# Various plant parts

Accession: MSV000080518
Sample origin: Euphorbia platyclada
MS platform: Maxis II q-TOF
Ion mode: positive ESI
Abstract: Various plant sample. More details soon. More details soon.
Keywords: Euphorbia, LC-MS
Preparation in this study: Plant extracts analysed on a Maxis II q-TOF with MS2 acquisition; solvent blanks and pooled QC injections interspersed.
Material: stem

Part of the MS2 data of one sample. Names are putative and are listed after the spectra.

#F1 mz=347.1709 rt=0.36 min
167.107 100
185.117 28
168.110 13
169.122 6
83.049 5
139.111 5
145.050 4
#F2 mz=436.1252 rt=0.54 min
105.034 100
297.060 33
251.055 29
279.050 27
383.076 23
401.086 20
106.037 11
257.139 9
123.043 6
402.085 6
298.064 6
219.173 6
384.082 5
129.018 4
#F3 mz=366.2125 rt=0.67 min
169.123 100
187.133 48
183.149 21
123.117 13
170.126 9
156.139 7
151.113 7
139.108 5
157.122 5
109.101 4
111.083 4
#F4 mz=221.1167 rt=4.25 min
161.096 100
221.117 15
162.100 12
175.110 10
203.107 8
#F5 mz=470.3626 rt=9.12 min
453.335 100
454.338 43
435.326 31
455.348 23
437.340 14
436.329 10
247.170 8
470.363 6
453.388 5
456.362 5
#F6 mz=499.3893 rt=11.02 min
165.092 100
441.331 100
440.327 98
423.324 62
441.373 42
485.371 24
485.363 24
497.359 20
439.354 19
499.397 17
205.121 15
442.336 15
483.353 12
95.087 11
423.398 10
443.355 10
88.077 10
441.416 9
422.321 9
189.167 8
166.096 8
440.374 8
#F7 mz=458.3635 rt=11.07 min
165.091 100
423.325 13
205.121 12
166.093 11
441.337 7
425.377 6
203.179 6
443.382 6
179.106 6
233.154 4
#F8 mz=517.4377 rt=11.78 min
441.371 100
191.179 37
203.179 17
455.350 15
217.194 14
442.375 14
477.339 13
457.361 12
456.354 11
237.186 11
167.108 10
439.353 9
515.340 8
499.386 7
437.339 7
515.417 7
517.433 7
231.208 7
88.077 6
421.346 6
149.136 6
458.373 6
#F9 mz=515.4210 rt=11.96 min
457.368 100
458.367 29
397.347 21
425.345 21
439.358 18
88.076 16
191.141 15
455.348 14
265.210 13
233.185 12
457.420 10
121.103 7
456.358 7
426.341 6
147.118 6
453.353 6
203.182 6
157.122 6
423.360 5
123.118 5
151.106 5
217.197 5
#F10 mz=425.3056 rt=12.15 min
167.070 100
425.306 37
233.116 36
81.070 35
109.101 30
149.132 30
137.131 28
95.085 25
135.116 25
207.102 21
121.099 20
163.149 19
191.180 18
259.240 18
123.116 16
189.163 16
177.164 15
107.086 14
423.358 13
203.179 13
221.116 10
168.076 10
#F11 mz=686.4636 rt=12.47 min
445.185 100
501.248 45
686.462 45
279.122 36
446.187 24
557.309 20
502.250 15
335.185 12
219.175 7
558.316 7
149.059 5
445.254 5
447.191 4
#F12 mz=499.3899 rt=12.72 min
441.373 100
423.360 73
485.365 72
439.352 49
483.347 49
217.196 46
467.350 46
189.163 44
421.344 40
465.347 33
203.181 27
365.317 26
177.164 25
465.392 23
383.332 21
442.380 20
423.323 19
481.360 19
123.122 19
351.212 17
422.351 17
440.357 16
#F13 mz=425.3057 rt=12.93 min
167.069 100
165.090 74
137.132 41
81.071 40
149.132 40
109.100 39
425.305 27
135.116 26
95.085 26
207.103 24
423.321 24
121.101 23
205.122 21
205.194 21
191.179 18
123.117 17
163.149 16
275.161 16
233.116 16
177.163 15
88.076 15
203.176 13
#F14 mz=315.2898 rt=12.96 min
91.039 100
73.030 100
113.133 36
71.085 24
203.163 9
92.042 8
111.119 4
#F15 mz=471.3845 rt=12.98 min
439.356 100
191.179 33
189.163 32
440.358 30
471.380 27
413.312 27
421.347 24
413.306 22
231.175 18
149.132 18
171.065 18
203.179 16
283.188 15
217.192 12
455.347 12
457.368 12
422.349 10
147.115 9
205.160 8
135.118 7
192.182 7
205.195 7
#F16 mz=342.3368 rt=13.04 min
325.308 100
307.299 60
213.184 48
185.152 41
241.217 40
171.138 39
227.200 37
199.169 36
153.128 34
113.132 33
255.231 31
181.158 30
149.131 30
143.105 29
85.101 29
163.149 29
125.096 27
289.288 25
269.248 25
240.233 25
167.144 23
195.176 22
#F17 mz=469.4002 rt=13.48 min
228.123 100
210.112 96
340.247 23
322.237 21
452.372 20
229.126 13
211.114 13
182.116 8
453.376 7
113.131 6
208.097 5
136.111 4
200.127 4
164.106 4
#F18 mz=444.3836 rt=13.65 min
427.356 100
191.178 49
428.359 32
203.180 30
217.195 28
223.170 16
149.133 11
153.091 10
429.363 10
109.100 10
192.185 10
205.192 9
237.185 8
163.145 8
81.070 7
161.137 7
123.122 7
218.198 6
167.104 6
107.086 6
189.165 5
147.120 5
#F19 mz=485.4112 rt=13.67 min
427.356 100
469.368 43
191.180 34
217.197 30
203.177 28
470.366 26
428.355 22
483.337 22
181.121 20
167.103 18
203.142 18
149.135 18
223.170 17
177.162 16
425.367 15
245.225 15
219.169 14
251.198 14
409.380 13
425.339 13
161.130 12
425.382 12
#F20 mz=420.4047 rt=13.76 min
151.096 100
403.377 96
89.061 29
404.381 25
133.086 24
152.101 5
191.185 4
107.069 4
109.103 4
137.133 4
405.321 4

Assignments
F1 (347.1709): Ion C16H27O8+; neutral C16H26O8, RDBE 4; structure open.
Fragment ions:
m/z 185.117 C10H17O3+
m/z 169.122 C10H17O2+
m/z 167.107 C10H15O2+
m/z 145.050 C6H9O4+
m/z 139.111 C9H15O+
m/z 83.049 C5H7O+
F2 (436.1252): Likely formula C20H18O10 ([M+NH4]+, ion C20H22NO10+). Likely class: Organooxygen compounds. (p = 0.97).
Fragment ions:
m/z 402.085 C19H16NO9+ (loss of CH6O)
m/z 401.086 C20H17O9+ (loss of H2O + NH3)
m/z 383.076 C20H15O8+ (loss of 2 H2O + NH3)
m/z 297.060 C13H13O8+
m/z 279.050 C13H11O7+
m/z 251.055 C12H11O6+
m/z 129.018 C5H5O4+
m/z 123.043 C7H7O2+
m/z 105.034 C7H5O+
Structure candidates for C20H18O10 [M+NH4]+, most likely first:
O=C(OC(C(=O)O)C(O)C(O)C(OC(=O)c1ccccc1)C(=O)O)c1ccccc1 (in silico): 14%
O=C(OC(C(=O)O)C(O)C(OC(=O)c1ccccc1)C(O)C(=O)O)c1ccccc1 (in silico): 4%
none of these: 82%
F3 (366.2125): Likely formula C16H28O8 ([M+NH4]+, ion C16H32NO8+). (p = 0.90).
Fragment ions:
m/z 187.133 C10H19O3+
m/z 169.123 C10H17O2+
m/z 157.122 C9H17O2+
m/z 156.139 C9H18NO+
m/z 151.113 C10H15O+
m/z 109.101 C8H13+
F4 (221.1167): Ion formula C13H17O3+; adduct and structure open. Another ion of the same compound would help confirm this. (p = 0.95).
Fragment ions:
m/z 221.117 C13H17O3+ (precursor)
m/z 203.107 C13H15O2+ (loss of H2O)
m/z 175.110 C12H15O+ (loss of CH2O2)
m/z 161.096 C11H13O+ (loss of C2H4O2)
F5 (470.3626): Likely formula C30H44O3 ([M+NH4]+, ion C30H48NO3+).
Fragment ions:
m/z 470.363 C30H48NO3+ (precursor)
m/z 453.335 C30H45O3+ (loss of NH3)
m/z 435.326 C30H43O2+ (loss of H2O + NH3)
m/z 247.170 C16H23O2+
F6 (499.3893): Ion formula C31H51N2O3+; adduct and structure open. Another ion of the same compound would help confirm this. (p = 0.94).
Fragment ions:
m/z 485.371 C30H49N2O3+ (loss of CH2)
m/z 483.353 C30H47N2O3+ (loss of CH4)
m/z 443.355 C29H47O3+ (loss of C2H4N2)
m/z 441.373 C30H49O2+ (loss of CH2N2O)
m/z 441.331 C29H45O3+ (loss of C2H6N2)
m/z 439.354 C30H47O2+ (loss of CH4N2O)
m/z 423.324 C29H43O2+ (loss of C2H8N2O)
m/z 205.121 C13H17O2+
m/z 165.092 C10H13O2+
m/z 95.087 C7H11+
m/z 88.077 C4H10NO+
F7 (458.3635): Likely formula C29H44O3 ([M+NH4]+, ion C29H48NO3+).
Fragment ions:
m/z 441.337 C29H45O3+ (loss of NH3)
m/z 423.325 C29H43O2+ (loss of H2O + NH3)
m/z 233.154 C15H21O2+
m/z 205.121 C13H17O2+
m/z 179.106 C11H15O2+
m/z 165.091 C10H13O2+
F8 (517.4377): Ion formula C32H57N2O3+; adduct and structure open. Another ion of the same compound would help confirm this.
Fragment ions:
m/z 517.433 C32H57N2O3+ (precursor)
m/z 441.371 C30H49O2+ (loss of C2H8N2O)
m/z 439.353 C30H47O2+ (loss of C2H10N2O)
m/z 237.186 C15H25O2+
m/z 217.194 C16H25+
m/z 167.108 C10H15O2+
m/z 88.077 C4H10NO+
F9 (515.4210): Ion formula C32H55N2O3+; adduct and structure open. Another ion of the same compound would help confirm this.
Fragment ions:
m/z 458.367 C29H48NO3+ (loss of C3H7N)
m/z 457.420 C30H53N2O+ (loss of C2H2O2)
m/z 457.368 C30H49O3+ (loss of C2H6N2)
m/z 455.348 C30H47O3+ (loss of C2H8N2)
m/z 439.358 C30H47O2+ (loss of C2H8N2O)
m/z 426.341 C28H44NO2+ (loss of C4H11NO)
m/z 425.345 C29H45O2+ (loss of C3H10N2O)
m/z 397.347 C28H45O+
m/z 233.185 C11H25N2O3+
m/z 217.197 C16H25+
m/z 157.122 C9H17O2+
m/z 151.106 C5H15N2O3+
m/z 147.118 C11H15+
m/z 88.076 C4H10NO+
F10 (425.3056): Ion formula C28H41O3+; adduct and structure open. (p = 1.00).
Fragment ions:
m/z 425.306 C28H41O3+ (precursor)
m/z 259.240 C19H31+
m/z 233.116 C14H17O3+
m/z 221.116 C13H17O3+
m/z 207.102 C12H15O3+
m/z 167.070 C9H11O3+
m/z 109.101 C8H13+
m/z 107.086 C8H11+
m/z 95.085 C7H11+
m/z 81.070 C6H9+
Structure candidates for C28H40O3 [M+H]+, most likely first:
COC1=CC(=O)C(C)=C(CC=C(C)CCC=C(C)CCC=C(C)CCC=C(C)C)C1=O: 26%
none of these: 74%
F11 (686.4636): Likely formula C40H60O8 ([M+NH4]+, ion C40H64NO8+). (p = 0.94).
Fragment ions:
m/z 686.462 C40H64NO8+ (precursor)
m/z 557.309 C32H45O8+
m/z 501.248 C28H37O8+
m/z 445.254 C26H37O6+
m/z 445.185 C24H29O8+
m/z 335.185 C19H27O5+
m/z 279.122 C15H19O5+
m/z 219.175 C15H23O+
m/z 149.059 C9H9O2+
Structure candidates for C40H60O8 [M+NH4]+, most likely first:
CC(C)(C)c1cc(CCC(=O)OCC2(COC(=O)CCc3cc(C(C)(C)C)c(O)c(C(C)(C)C)c3)COCOC2)cc(C(C)(C)C)c1O (in silico): 15%
CC(COC=O)(COC(=O)CCc1cc(C(C)(C)C)c(O)c(C(C)(C)C)c1)COC(=O)CCc1cc(C(C)(C)C)c(O)c(C(C)(C)C)c1: 11%
none of these: 74%
F12 (499.3899): Ion formula C31H51N2O3+; adduct and structure open. Another ion of the same compound would help confirm this. (p = 0.91).
Fragment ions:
m/z 465.347 C30H45N2O2+ (loss of CH6O)
m/z 441.373 C30H49O2+ (loss of CH2N2O)
m/z 439.352 C30H47O2+ (loss of CH4N2O)
m/z 423.323 C29H43O2+ (loss of C2H8N2O)
m/z 383.332 C27H43O+
m/z 217.196 C16H25+
F13 (425.3057): Ion formula C28H41O3+; adduct and structure open.
Fragment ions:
m/z 425.305 C28H41O3+ (precursor)
m/z 275.161 C17H23O3+
m/z 233.116 C14H17O3+
m/z 207.103 C12H15O3+
m/z 205.194 C15H25+
m/z 205.122 C13H17O2+
m/z 167.069 C9H11O3+
m/z 165.090 C10H13O2+
m/z 109.100 C8H13+
m/z 95.085 C7H11+
m/z 81.071 C6H9+
Structure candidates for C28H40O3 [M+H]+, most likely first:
COC1=CC(=O)C(C)=C(CC=C(C)CCC=C(C)CCC=C(C)CCC=C(C)C)C1=O: 26%
none of these: 74%
F14 (315.2898): Likely formula C19H38O3 ([M+H]+, ion C19H39O3+).
Fragment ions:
m/z 203.163 C11H23O3+
m/z 113.133 C8H17+
m/z 91.039 C3H7O3+
m/z 73.030 C3H5O2+
m/z 71.085 C5H11+
Structure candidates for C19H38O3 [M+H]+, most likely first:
2-ethylhexyl 3-(2-ethylhexoxy)propanoate, CCCCC(CC)COCCC(=O)OCC(CC)CCCC: 10%
none of these: 90%
F15 (471.3845): Ion formula C31H51O3+; adduct and structure open. (p = 1.00).
Fragment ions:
m/z 471.380 C31H51O3+ (precursor)
m/z 457.368 C30H49O3+ (loss of CH2)
m/z 455.347 C30H47O3+ (loss of CH4)
m/z 439.356 C30H47O2+ (loss of CH4O)
m/z 421.347 C30H45O+ (loss of CH6O2)
m/z 413.306 C27H41O3+ (loss of C4H10)
m/z 231.175 C16H23O+
m/z 205.195 C15H25+
m/z 205.160 C14H21O+
m/z 147.115 C11H15+
F16 (342.3368): Ion formula C21H44NO2+; adduct and structure open.
Fragment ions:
m/z 325.308 C21H41O2+ (loss of NH3)
m/z 307.299 C21H39O+ (loss of H2O + NH3)
m/z 289.288 C21H37+ (loss of 2 H2O + NH3)
m/z 269.248 C17H33O2+ (loss of C4H11N)
m/z 255.231 C16H31O2+ (loss of C5H13N)
m/z 241.217 C15H29O2+
m/z 240.233 C15H30NO+
m/z 227.200 C14H27O2+
m/z 213.184 C13H25O2+
m/z 199.169 C12H23O2+
m/z 185.152 C11H21O2+
m/z 181.158 C12H21O+
m/z 171.138 C10H19O2+
m/z 167.144 C11H19O+
m/z 153.128 C10H17O+
m/z 143.105 C8H15O2+
m/z 125.096 C8H13O+
m/z 113.132 C8H17+
m/z 85.101 C6H13+
F17 (469.4002): Ion formula probably C27H53N2O4+.
Fragment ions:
m/z 452.372 C27H50NO4+ (loss of NH3)
m/z 340.247 C19H34NO4+
m/z 228.123 C11H18NO4+
m/z 210.112 C11H16NO3+
m/z 208.097 C11H14NO3+
m/z 200.127 C10H18NO3+
m/z 182.116 C10H16NO2+
m/z 164.106 C10H14NO+
m/z 136.111 C9H14N+
m/z 113.131 C8H17+
F18 (444.3836): Ion formula C29H50NO2+; adduct and structure open. (p = 1.00).
Fragment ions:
m/z 427.356 C29H47O2+ (loss of NH3)
m/z 237.185 C15H25O2+
m/z 223.170 C14H23O2+
m/z 217.195 C16H25+
m/z 205.192 C15H25+
m/z 153.091 C9H13O2+
m/z 109.100 C8H13+
m/z 107.086 C8H11+
m/z 81.070 C6H9+
F19 (485.4112): Ion formula C31H53N2O2+; adduct and structure open. Another ion of the same compound would help confirm this. (p = 0.97).
Fragment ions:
m/z 428.355 C28H46NO2+ (loss of C3H7N)
m/z 427.356 C29H47O2+ (loss of C2H6N2)
m/z 425.382 C30H49O+ (loss of CH4N2O)
m/z 425.339 C29H45O2+ (loss of C2H8N2)
m/z 251.198 C16H27O2+
m/z 223.170 C14H23O2+
m/z 217.197 C16H25+
m/z 203.142 C14H19O+
m/z 181.121 C11H17O2+
m/z 161.130 C12H17+
F20 (420.4047): Likely formula C24H50O4 ([M+NH4]+, ion C24H54NO4+).
Fragment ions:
m/z 403.377 C24H51O4+ (loss of NH3)
m/z 151.096 C6H15O4+
m/z 107.069 C4H11O3+
Structure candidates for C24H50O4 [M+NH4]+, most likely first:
2-[2-(2-octadecoxyethoxy)ethoxy]ethanol, CCCCCCCCCCCCCCCCCCOCCOCCOCCO: 50%
CC(C)CCCCCCCCCCCCCCCOCCOCCOCCO (in silico): 3%
none of these: 47%
